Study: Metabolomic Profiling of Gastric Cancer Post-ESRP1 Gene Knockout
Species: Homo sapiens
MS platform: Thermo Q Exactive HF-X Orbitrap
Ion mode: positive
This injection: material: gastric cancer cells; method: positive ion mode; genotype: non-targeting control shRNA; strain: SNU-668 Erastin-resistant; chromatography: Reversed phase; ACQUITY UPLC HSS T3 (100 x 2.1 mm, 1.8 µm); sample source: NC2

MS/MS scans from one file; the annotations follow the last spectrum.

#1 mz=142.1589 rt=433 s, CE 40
55.0546	13	C4H7+ (C5H13N lost)
58.0656	100	C3H8N+ (C6H12 lost)
60.0449	27
83.0860	23	C6H11+ (C3H9N lost)
100.0760	35
100.1125	13	C6H14N+ (C3H6 lost)
142.1593	30	C9H20N+ precursor
#2 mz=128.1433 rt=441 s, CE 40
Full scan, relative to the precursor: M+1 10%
55.0546	6	C4H7+ (C4H11N lost)
58.0653	3	C3H8N+ (C5H10 lost)
60.0450	7
69.0703	44	C5H9+ (C3H9N lost)
86.0968	2	C5H12N+ (C3H6 lost)
112.0995	19
128.1431	100	C8H18N+ precursor
#3 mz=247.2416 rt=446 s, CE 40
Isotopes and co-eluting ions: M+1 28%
55.0546	8	C4H7+ (C14H24 lost)
57.0703	4	C4H9+ (C14H22 lost)
67.0547	15	C5H7+ (C13H24 lost)
69.0701	10	C5H9+ (C13H22 lost)
79.0546	18	C6H7+ (C12H24 lost)
81.0701	24	C6H9+ (C12H22 lost)
83.0855	6	C6H11+ (C12H20 lost)
91.0542	3	C7H7+ (C11H24 lost)
93.0700	27	C7H9+ (C11H22 lost)
95.0858	18	C7H11+ (C11H20 lost)
107.0858	22	C8H11+ (C10H20 lost)
109.1019	9	C8H13+ (C10H18 lost)
112.8953	15
114.8938	12
121.1011	28	C9H13+ (C9H18 lost)
123.1161	4	C9H15+ (C9H16 lost)
135.1166	29	C10H15+ (C8H16 lost)
149.1323	19	C11H17+ (C7H14 lost)
163.1479	8	C12H19+ (C6H12 lost)
177.1631	6	C13H21+ (C5H10 lost)
191.1793	5	C14H23+ (C4H8 lost)
247.2412	100	C18H31+ precursor
#4 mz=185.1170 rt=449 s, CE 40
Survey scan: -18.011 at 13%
55.0547	55	C4H7+ (C6H10O3 lost)
67.0547	22	C5H7+ (C5H10O3 lost)
69.0704	100	C5H9+ (C5H8O3 lost)
79.0546	27	C6H7+ (C4H10O3 lost)
81.0702	44	C6H9+ (C4H8O3 lost)
83.0496	21	C5H7O+ (C5H10O2 lost)
84.0119	21
93.0699	54	C7H9+ (C3H8O3 lost)
95.0858	27	C7H11+ (C3H6O3 lost)
97.0650	25	C6H9O+ (C4H8O2 lost)
97.1015	35	C7H13+ (C3H4O3 lost)
101.0264	19
102.0220	33
102.9780	20
119.0375	29
120.9888	42
121.1011	48	C9H13+ (CH2O2 + H2O lost)
121.9841	29
139.1111	30	C9H15O+ (CH2O2 lost)
145.0083	44
145.0344	35
163.0197	24

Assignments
1 (142.1589): The ion is C9H20N+.
2 (128.1433): The ion is C8H18N+.
3 (247.2416): The ion is C18H31+.
4 (185.1170): The ion is C10H17O3+. Possibly formed in the source.
